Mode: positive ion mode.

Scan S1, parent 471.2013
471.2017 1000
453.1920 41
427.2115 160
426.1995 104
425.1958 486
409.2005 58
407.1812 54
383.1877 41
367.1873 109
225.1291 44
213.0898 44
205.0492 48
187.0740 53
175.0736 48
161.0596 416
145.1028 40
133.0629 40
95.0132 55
Level 3: C26H30O8 | [M+H]+ | Limonin or isomer | CC1(C)OC2CC(=O)OCC23C1CC(=O)C1(C)C3CCC2(C)C(c3ccoc3)OC(=O)C3OC321. Class: Lipids and lipid-like molecules > Prenol lipids. Elutes at 4.8 min.
Assigned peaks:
  471.2017: C26H31O8+ precursor
  453.1920: C26H29O7+ loss of H2O
  427.2115: C25H31O6+ loss of CO2
  425.1958: C25H29O6+ loss of CH2O2
  409.2005: C25H29O5+ loss of CH2O3
  407.1812: C25H27O5+ loss of CH2O2 + H2O
  383.1877: C23H27O5+ loss of C3H4O3
  367.1873: C23H27O4+
  213.0898: C14H13O2+
  205.0492: C11H9O4+
  187.0740: C12H11O2+
  175.0736: C11H11O2+
  161.0596: C10H9O2+
  95.0132: C5H3O2+

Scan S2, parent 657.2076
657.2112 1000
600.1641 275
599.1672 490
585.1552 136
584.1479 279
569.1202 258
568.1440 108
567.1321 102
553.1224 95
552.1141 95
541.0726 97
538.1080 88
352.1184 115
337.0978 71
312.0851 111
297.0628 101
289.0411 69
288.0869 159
No confident match or formula. Elutes at 4.3 min.

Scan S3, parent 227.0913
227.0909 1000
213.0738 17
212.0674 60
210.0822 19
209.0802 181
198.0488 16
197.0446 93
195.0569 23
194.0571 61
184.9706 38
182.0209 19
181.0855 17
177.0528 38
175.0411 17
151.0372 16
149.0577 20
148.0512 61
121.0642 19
Ion C11H15O5+, likely [M+H]+ of C11H14O5; structure open. Likely class: Organooxygen compounds. Elutes at 4.1 min.
Assigned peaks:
  227.0909: C11H15O5+ precursor
  213.0738: C10H13O5+ loss of CH2
  209.0802: C11H13O4+ loss of H2O
  197.0446: C9H9O5+ loss of C2H6
  181.0855: C10H13O3+ loss of CH2O2
  177.0528: C10H9O3+ loss of CH6O2
  121.0642: C8H9O+

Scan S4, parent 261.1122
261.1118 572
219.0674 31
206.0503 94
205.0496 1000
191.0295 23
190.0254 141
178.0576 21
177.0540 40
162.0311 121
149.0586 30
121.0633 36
Ion C15H17O4+, likely [M+H]+ of C15H16O4; structure open. Likely class: Coumarins and derivatives. Elutes at 5.1 min.
Assigned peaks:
  261.1118: C15H17O4+ precursor
  205.0496: C11H9O4+ loss of C4H8

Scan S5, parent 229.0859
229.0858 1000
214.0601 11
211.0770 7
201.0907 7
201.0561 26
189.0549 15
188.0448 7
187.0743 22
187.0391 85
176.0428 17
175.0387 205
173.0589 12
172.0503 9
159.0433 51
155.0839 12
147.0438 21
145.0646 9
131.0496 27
The ion is C14H13O3+. Elutes at 4.7 min.
Assigned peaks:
  229.0858: C14H13O3+ precursor
  201.0561: C12H9O3+ loss of C2H4
  189.0549: C11H9O3+ loss of C3H4
  187.0743: C12H11O2+ loss of C2H2O
  187.0391: C11H7O3+ loss of C3H6
  175.0387: C10H7O3+ loss of C4H6
  173.0589: C11H9O2+ loss of C3H4O
  159.0433: C10H7O2+ loss of C4H6O
  155.0839: C12H11+ loss of C2H2O3
  147.0438: C9H7O2+ loss of C5H6O
  145.0646: C10H9O+ loss of C4H4O2
  131.0496: C9H7O+ loss of C5H6O2

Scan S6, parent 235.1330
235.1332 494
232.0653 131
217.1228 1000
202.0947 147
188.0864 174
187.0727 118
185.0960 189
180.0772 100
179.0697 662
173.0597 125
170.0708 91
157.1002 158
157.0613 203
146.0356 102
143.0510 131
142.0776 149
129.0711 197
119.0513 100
The ion is C14H19O3+. Elutes at 4.4 min.
Possible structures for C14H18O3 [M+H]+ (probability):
  Stiripentol, CC(C)(C)C(O)C=Cc1ccc2c(c1)OCO2 0.10
  something else 0.90
Assigned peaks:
  235.1332: C14H19O3+ precursor
  217.1228: C14H17O2+ loss of H2O
  185.0960: C13H13O+ loss of CH6O2
  179.0697: C10H11O3+ loss of C4H8
  173.0597: C11H9O2+ loss of C3H10O
  157.1002: C12H13+ loss of C2H6O3
  129.0711: C10H9+

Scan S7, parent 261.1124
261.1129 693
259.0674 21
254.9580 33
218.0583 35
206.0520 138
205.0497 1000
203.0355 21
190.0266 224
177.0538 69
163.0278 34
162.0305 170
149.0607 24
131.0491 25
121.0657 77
Ion C15H17O4+, likely [M+H]+ of C15H16O4; structure open. Likely class: Coumarins and derivatives. Elutes at 5.1 min.
Assigned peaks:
  261.1129: C15H17O4+ precursor
  205.0497: C11H9O4+ loss of C4H8
  177.0538: C10H9O3+ loss of C5H8O
  121.0657: C8H9O+

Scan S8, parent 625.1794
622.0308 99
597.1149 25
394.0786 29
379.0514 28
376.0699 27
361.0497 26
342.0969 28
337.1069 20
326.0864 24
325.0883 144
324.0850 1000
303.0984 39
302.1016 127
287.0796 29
The ion is C32H30N2NaO10+. Likely class: Quinolines and derivatives. Elutes at 4.9 min.

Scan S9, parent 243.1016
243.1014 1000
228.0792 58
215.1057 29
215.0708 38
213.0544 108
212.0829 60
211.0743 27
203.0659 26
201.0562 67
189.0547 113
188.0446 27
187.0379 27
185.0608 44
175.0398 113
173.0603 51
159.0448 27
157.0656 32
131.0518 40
The ion is C15H15O3+. Likely class: Coumarins and derivatives. Elutes at 4.0 min.
Assigned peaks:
  243.1014: C15H15O3+ precursor
  215.1057: C14H15O2+ loss of CO
  215.0708: C13H11O3+ loss of C2H4
  213.0544: C13H9O3+ loss of C2H6
  211.0743: C14H11O2+ loss of CH4O
  189.0547: C11H9O3+ loss of C4H6
  187.0379: C11H7O3+ loss of C4H8
  185.0608: C12H9O2+ loss of C3H6O
  175.0398: C10H7O3+ loss of C5H8
  173.0603: C11H9O2+ loss of C4H6O
  159.0448: C10H7O2+ loss of C5H8O
  157.0656: C11H9O+ loss of C4H6O2

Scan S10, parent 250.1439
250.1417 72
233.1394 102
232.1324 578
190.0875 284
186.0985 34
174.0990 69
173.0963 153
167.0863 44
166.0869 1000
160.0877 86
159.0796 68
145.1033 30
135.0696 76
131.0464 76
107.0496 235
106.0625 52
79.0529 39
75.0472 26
The ion is C14H20NO3+. Likely class: Phenol ethers. Elutes at 4.5 min.
Assigned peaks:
  250.1417: C14H20NO3+ precursor
  232.1324: C14H18NO2+ loss of H2O
  190.0875: C11H12NO2+ loss of C3H8O
  173.0963: C12H13O+ loss of C2H7NO2
  167.0863: C13H11+ loss of CH9NO3
  166.0869: C9H12NO2+ loss of C5H8O
  159.0796: C11H11O+ loss of C3H9NO2
  107.0496: C7H7O+

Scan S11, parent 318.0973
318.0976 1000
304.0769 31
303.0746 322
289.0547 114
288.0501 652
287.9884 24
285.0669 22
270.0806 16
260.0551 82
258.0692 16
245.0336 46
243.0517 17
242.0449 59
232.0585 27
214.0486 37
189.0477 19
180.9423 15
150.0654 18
Formula C16H15NO6, ion [M+H]+. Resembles buxifoliadine-H (COc1c(O)ccc2c(=O)c3c(O)cc(O)c(OC)c3n(C)c12) but not peak for peak; possibly an isomer. Belongs to Quinolines and derivatives. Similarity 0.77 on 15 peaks. Elutes at 4.0 min.
Assigned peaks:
  318.0976: C16H16NO6+ precursor
  288.0501: C14H10NO6+ loss of C2H6
  260.0551: C13H10NO5+ loss of C3H6O
  242.0449: C13H8NO4+ loss of C3H8O2
  232.0585: C12H10NO4+ loss of C4H6O2
  214.0486: C12H8NO3+

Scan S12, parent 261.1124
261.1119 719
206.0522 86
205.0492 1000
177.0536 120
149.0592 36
The ion is C15H17O4+. Likely class: Coumarins and derivatives. Elutes at 5.3 min.
Assigned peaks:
  261.1119: C15H17O4+ precursor
  205.0492: C11H9O4+ loss of C4H8
  177.0536: C10H9O3+ loss of C5H8O

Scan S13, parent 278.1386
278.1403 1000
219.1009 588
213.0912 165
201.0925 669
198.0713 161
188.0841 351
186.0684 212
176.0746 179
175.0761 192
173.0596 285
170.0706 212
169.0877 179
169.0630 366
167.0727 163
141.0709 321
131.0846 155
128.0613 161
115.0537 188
The ion is C15H20NO4+. Elutes at 3.9 min.
Assigned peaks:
  278.1403: C15H20NO4+ precursor
  219.1009: C13H15O3+ loss of C2H5NO
  213.0912: C14H13O2+ loss of CH7NO2
  201.0925: C13H13O2+ loss of C2H7NO2
  175.0761: C11H11O2+
  173.0596: C11H9O2+
  169.0630: C12H9O+
  141.0709: C11H9+
  131.0846: C10H11+
  115.0537: C9H7+

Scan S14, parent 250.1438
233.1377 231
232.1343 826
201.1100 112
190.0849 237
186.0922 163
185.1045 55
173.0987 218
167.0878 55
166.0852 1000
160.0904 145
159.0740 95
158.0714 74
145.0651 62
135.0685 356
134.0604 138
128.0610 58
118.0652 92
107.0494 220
The ion is C14H20NO3+. Likely class: Phenol ethers. Elutes at 4.5 min.
Assigned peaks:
  232.1343: C14H18NO2+ loss of H2O
  190.0849: C11H12NO2+ loss of C3H8O
  186.0922: C12H12NO+ loss of C2H8O2
  166.0852: C9H12NO2+ loss of C5H8O
  145.0651: C10H9O+
  134.0604: C8H8NO+
  118.0652: C8H8N+
  107.0494: C7H7O+

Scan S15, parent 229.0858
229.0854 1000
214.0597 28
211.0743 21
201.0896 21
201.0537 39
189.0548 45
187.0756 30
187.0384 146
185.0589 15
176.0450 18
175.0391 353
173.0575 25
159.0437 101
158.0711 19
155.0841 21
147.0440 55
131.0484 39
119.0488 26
The ion is C14H13O3+. Elutes at 4.7 min.
Assigned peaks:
  229.0854: C14H13O3+ precursor
  211.0743: C14H11O2+ loss of H2O
  201.0896: C13H13O2+ loss of CO
  201.0537: C12H9O3+ loss of C2H4
  189.0548: C11H9O3+ loss of C3H4
  187.0756: C12H11O2+ loss of C2H2O
  187.0384: C11H7O3+ loss of C3H6
  185.0589: C12H9O2+ loss of C2H4O
  175.0391: C10H7O3+ loss of C4H6
  159.0437: C10H7O2+ loss of C4H6O
  155.0841: C12H11+ loss of C2H2O3
  147.0440: C9H7O2+ loss of C5H6O
  131.0484: C9H7O+ loss of C5H6O2
  119.0488: C8H7O+

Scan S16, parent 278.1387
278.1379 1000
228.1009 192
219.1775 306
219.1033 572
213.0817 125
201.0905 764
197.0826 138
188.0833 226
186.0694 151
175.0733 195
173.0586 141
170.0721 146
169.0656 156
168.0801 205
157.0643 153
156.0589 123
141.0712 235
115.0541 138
The ion is C15H20NO4+. Elutes at 4.0 min.
Assigned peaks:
  278.1379: C15H20NO4+ precursor
  228.1009: C14H14NO2+ loss of CH6O2
  201.0905: C13H13O2+ loss of C2H7NO2
  173.0586: C11H9O2+
  169.0656: C12H9O+
  168.0801: C12H10N+
  157.0643: C11H9O+
  115.0541: C9H7+

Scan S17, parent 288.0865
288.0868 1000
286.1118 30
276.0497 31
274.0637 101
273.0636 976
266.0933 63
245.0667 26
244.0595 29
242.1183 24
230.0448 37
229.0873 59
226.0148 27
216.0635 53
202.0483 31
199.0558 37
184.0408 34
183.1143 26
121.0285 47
Ion C15H14NO5+, likely [M+H]+ of C15H13NO5; structure open. Elutes at 4.4 min.
Assigned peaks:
  288.0868: C15H14NO5+ precursor
  229.0873: C14H13O3+ loss of CHNO2
  216.0635: C12H10NO3+ loss of C3H4O2
  121.0285: C7H5O2+

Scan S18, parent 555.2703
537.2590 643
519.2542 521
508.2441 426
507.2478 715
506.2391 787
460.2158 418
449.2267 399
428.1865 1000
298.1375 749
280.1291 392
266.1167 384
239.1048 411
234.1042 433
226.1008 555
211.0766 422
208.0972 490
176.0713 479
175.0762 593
No confident match or formula. Elutes at 4.2 min.

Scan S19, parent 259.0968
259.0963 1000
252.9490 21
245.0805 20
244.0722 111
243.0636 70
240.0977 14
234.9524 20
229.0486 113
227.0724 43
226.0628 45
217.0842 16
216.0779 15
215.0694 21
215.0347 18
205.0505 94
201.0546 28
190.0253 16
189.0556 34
Ion C15H15O4+, likely [M+H]+ of C15H14O4; structure open. Elutes at 5.1 min.
Assigned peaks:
  259.0963: C15H15O4+ precursor
  245.0805: C14H13O4+ loss of CH2
  243.0636: C14H11O4+ loss of CH4
  229.0486: C13H9O4+ loss of C2H6
  217.0842: C13H13O3+ loss of C2H2O
  215.0694: C13H11O3+ loss of C2H4O
  215.0347: C12H7O4+ loss of C3H8
  205.0505: C11H9O4+ loss of C4H6
  201.0546: C12H9O3+ loss of C3H6O
  189.0556: C11H9O3+ loss of C4H6O

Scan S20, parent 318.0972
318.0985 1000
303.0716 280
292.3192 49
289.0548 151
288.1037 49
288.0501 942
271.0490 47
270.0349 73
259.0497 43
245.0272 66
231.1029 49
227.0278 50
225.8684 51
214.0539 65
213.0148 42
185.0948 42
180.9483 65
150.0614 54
Ion C16H16NO6+, likely [M+H]+ of C16H15NO6; structure open. Likely class: Quinolines and derivatives. Elutes at 4.1 min.
Possible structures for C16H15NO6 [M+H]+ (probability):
  buxifoliadine-H, COc1c(O)ccc2c(=O)c3c(O)cc(O)c(OC)c3n(C)c12 0.15
  COc1ccc2c(=O)c3c(O)cc(OC)c(O)c3n(C)c2c1O 0.03
  something else 0.82
Assigned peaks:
  318.0985: C16H16NO6+ precursor
  288.0501: C14H10NO6+ loss of C2H6
  231.1029: C14H15O3+ loss of C2HNO3
  185.0948: C13H13O+

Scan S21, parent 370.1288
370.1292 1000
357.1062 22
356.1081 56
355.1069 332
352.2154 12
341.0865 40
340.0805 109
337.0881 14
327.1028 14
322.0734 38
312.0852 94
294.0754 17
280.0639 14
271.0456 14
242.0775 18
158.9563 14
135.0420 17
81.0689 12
Not annotated. Elutes at 5.0 min.

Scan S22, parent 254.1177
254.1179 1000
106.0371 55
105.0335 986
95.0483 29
The ion is C16H16NO2+. Elutes at 4.5 min.
Assigned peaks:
  254.1179: C16H16NO2+ precursor
  105.0335: C7H5O+

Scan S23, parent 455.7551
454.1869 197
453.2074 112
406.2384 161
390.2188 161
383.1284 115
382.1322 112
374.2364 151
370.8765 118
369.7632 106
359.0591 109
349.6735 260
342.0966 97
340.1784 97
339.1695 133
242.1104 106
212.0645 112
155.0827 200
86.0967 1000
No confident match or formula. Elutes at 4.1 min.

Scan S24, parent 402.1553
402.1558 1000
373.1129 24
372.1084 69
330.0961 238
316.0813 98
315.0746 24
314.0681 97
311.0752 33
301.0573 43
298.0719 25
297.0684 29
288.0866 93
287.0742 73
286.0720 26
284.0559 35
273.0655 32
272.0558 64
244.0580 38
Ion C21H24NO7+, likely [M+H]+ of C21H23NO7; structure open. Likely class: Quinolines and derivatives. Elutes at 4.4 min.
Assigned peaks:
  402.1558: C21H24NO7+ precursor
  372.1084: C19H18NO7+ loss of C2H6
  330.0961: C17H16NO6+ loss of C4H8O
  316.0813: C16H14NO6+ loss of C5H10O
  314.0681: C16H12NO6+ loss of C5H12O
  298.0719: C16H12NO5+
  288.0866: C15H14NO5+
  286.0720: C15H12NO5+
  284.0559: C15H10NO5+
  272.0558: C14H10NO5+

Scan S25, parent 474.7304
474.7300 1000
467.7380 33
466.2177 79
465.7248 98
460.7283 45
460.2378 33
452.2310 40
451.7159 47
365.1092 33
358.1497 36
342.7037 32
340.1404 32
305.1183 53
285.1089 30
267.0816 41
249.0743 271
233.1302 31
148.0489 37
Unknown. Elutes at 4.1 min.

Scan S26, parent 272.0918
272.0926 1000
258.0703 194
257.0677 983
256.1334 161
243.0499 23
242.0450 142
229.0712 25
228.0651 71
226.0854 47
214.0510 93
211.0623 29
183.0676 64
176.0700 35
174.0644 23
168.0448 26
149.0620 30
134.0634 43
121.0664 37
Ion C15H14NO4+, likely [M+H]+ of C15H13NO4; structure open. Elutes at 4.4 min.
Assigned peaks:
  272.0926: C15H14NO4+ precursor
  242.0450: C13H8NO4+ loss of C2H6
  228.0651: C13H10NO3+ loss of C2H4O
  226.0854: C14H12NO2+ loss of CH2O2
  214.0510: C12H8NO3+ loss of C3H6O

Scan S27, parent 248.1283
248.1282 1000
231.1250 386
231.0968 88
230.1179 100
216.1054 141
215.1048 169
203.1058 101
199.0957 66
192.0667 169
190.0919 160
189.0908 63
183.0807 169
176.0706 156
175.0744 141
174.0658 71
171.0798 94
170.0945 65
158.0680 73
Ion C14H18NO3+, likely [M+H]+ of C14H17NO3; structure open. Elutes at 4.8 min.
Assigned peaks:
  248.1282: C14H18NO3+ precursor
  230.1179: C14H16NO2+ loss of H2O
  203.1058: C13H15O2+ loss of CH3NO
  192.0667: C10H10NO3+ loss of C4H8
  189.0908: C12H13O2+ loss of C2H5NO
  183.0807: C13H11O+ loss of CH7NO2
  176.0706: C10H10NO2+ loss of C4H8O
  175.0744: C11H11O2+ loss of C3H7NO
  171.0798: C12H11O+ loss of C2H7NO2

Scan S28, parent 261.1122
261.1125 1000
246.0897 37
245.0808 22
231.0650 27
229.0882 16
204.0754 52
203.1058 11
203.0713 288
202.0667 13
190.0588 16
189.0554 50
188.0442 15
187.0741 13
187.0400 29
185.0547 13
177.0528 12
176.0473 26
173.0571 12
Ion C15H17O4+, likely [M+H]+ of C15H16O4; structure open. Elutes at 3.9 min.
Possible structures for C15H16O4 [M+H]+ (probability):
  Suberenol, COc1cc2oc(=O)ccc2cc1C=CC(C)(C)O 0.22
  something else 0.78
Assigned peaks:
  261.1125: C15H17O4+ precursor
  245.0808: C14H13O4+ loss of CH4
  231.0650: C13H11O4+ loss of C2H6
  203.0713: C12H11O3+ loss of C3H6O
  189.0554: C11H9O3+ loss of C4H8O
  187.0741: C12H11O2+ loss of C3H6O2
  187.0400: C11H7O3+ loss of C4H10O

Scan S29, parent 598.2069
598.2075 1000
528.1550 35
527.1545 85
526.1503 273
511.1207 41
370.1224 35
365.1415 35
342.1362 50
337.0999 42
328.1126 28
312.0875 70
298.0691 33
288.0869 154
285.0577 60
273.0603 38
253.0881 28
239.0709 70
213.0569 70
Unassigned. Elutes at 4.8 min.

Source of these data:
Sample origin: Citrus sinensis
Instrument: maXis 4G
Preparation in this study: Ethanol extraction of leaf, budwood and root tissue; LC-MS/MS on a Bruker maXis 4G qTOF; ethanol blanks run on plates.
Sample: setting: orchard grove; strain: Parson Brown scion; extract: ethanol; disease rating: 0.5; genotype: rootstock Sour Orange; material: Roots
Dataset: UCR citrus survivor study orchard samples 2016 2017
